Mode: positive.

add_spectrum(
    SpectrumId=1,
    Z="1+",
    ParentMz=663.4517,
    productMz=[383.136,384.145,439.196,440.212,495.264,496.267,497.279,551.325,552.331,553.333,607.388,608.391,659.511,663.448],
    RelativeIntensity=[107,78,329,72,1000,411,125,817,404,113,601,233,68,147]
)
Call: Level 3: C42H63O4P | [M+H]+ | Tris(2,4-di-tert-butylphenyl)phosphate or isomer | CC(C)(C)c1ccc(OP(=O)(Oc2ccc(C(C)(C)C)cc2C(C)(C)C)Oc2ccc(C(C)(C)C)cc2C(C)(C)C)c(C(C)(C)C)c1. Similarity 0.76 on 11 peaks. Elutes at 779 s.
Assigned peaks: 383.136 = C22H24O4P+; 495.264 = C30H40O4P+; 497.279 = C30H42O4P+; 551.325 = C34H48O4P+; 607.388 = C38H56O4P+; 663.448 = C42H64O4P+ (precursor)

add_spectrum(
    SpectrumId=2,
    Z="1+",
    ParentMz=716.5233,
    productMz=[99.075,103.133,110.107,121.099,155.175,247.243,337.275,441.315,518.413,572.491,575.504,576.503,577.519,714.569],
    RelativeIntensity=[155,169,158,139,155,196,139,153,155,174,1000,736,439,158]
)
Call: Composition C39H75NO8P+; not identified further. (p = 0.97). Elutes at 715 s.
Assigned peaks: 247.243 = C18H31+; 575.504 = C37H67O4+; 577.519 = C37H69O4+

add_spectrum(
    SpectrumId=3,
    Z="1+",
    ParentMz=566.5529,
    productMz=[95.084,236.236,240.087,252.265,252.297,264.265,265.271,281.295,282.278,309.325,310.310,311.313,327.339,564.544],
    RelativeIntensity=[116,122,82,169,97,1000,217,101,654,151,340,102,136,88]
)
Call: [M+H]+ of Cer 18:1;O2/18:0, C36H71NO3 (rule-based lipid annotation). Elutes at 673 s.
Assigned peaks: 95.084 = C7H11+; 236.236 = C16H30N+; 264.265 = C18H34N+; 282.278 = C18H36NO+; 310.310 = C20H40NO+

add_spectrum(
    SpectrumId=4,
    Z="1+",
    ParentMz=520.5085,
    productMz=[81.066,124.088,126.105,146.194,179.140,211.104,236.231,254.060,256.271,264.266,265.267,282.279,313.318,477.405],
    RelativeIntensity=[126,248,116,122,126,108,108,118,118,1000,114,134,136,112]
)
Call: [M+H-H2O]+ of Cer 18:1;O2/16:0, C34H67NO3 (rule-based lipid annotation). Elutes at 761 s.
Assigned peaks: 264.266 = C18H34N+; 282.279 = C18H36NO+

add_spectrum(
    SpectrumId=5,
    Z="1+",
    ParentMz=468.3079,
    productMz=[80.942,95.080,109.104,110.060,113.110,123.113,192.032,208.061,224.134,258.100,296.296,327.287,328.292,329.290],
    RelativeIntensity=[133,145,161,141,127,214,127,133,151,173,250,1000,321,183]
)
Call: [M+H]+ of LPE 17:0, C22H46NO7P (rule-based lipid annotation). Elutes at 421 s.
Assigned peaks: 110.060 = C6H8NO+; 296.296 = C19H38NO+; 327.287 = C20H39O3+

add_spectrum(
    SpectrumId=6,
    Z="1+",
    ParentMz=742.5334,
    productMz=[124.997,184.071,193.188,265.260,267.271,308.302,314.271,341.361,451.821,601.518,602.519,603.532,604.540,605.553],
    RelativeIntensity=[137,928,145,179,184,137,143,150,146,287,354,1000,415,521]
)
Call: Composition C41H77NO8P+; not identified further. Likely class: Glycerophospholipids. (p = 0.91). Elutes at 800 s.
Assigned peaks: 601.518 = C39H69O4+; 603.532 = C39H71O4+; 605.553 = C39H73O4+

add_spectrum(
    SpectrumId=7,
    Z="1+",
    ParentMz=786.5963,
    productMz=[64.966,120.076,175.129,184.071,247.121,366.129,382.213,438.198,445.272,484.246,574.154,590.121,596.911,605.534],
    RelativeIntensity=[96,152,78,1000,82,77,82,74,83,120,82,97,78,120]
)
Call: phosphatidylcholine; PC 36:2; C44H84NO8P; [M+H]+. Elutes at 384 s.
Assigned peaks: 445.272 = C23H42O6P+

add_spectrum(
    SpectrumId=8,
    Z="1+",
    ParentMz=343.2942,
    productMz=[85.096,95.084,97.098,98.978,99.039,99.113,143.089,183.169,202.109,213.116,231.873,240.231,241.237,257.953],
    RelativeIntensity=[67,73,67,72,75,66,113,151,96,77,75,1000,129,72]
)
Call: Composition C19H39N2O3+; not identified further. (p = 0.99). Elutes at 326 s.
Assigned peaks: 95.084 = C7H11+; 240.231 = C15H30NO+

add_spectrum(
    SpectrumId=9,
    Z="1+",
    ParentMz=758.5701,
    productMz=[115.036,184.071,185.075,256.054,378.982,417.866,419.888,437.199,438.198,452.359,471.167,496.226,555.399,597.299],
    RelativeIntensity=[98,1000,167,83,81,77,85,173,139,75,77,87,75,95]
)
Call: Level 3: PC 34:2 | C42H80NO8P | [M+H]+. Only the total of carbons and double bonds is known. Elutes at 376 s.
Assigned peaks: 555.399 = C28H60O8P+

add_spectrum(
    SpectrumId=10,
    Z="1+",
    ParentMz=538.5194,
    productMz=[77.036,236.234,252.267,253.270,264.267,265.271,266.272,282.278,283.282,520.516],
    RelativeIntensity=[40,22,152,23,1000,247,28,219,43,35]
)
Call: Level 3: Cer 18:1;O2/16:0 | C34H67NO3 | [M+H]+. Elutes at 761 s.
Assigned peaks: 252.267 = C17H34N+; 264.267 = C18H34N+; 282.278 = C18H36NO+

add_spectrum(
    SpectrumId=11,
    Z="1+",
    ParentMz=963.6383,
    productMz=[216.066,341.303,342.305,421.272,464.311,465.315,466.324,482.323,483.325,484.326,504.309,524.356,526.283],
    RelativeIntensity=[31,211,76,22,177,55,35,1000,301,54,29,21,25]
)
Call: Composition C46H97N2O14P2+; not identified further. Likely class: Glycerophospholipids. (p = 0.95). Elutes at 442 s.
Assigned peaks: 341.303 = C21H41O3+

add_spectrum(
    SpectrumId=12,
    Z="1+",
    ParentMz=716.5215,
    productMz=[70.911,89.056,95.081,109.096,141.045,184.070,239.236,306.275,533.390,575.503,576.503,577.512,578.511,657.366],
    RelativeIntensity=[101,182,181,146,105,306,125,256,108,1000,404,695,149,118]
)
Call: Composition C39H75NO8P+; not identified further. (p = 0.99). Elutes at 487 s.
Assigned peaks: 239.236 = C16H31O+; 575.503 = C37H67O4+; 578.511 = C36H68NO4+

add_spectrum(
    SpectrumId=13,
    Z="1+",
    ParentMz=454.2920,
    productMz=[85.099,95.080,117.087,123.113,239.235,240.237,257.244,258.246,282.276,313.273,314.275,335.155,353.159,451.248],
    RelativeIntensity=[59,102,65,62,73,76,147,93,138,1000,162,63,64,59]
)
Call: LPE 16:0, C21H44NO7P, [M+H]+; lysophosphatidylethanolamine by its class-specific fragments. The spectrum gives chain length, not branching or attachment site. Elutes at 394 s.
Assigned peaks: 239.235 = C16H31O+; 282.276 = C18H36NO+; 313.273 = C19H37O3+

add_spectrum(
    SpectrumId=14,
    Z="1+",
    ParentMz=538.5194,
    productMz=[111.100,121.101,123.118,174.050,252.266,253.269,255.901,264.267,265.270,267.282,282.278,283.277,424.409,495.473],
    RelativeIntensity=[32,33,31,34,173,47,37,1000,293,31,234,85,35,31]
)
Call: Fragments are those of a ceramide. Mass fits Cer 18:1;O2/16:0, C34H67NO3, as [M+H]+. Double-bond positions are not determined. Elutes at 757 s.
Assigned peaks: 252.266 = C17H34N+; 264.267 = C18H34N+; 282.278 = C18H36NO+

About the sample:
Source given for the study: Homo sapiens
Instrument: maXis
Preparation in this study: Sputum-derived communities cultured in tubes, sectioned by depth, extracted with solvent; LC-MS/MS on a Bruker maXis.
Material: sputum culture section
Project: 3D WinCF Tubes
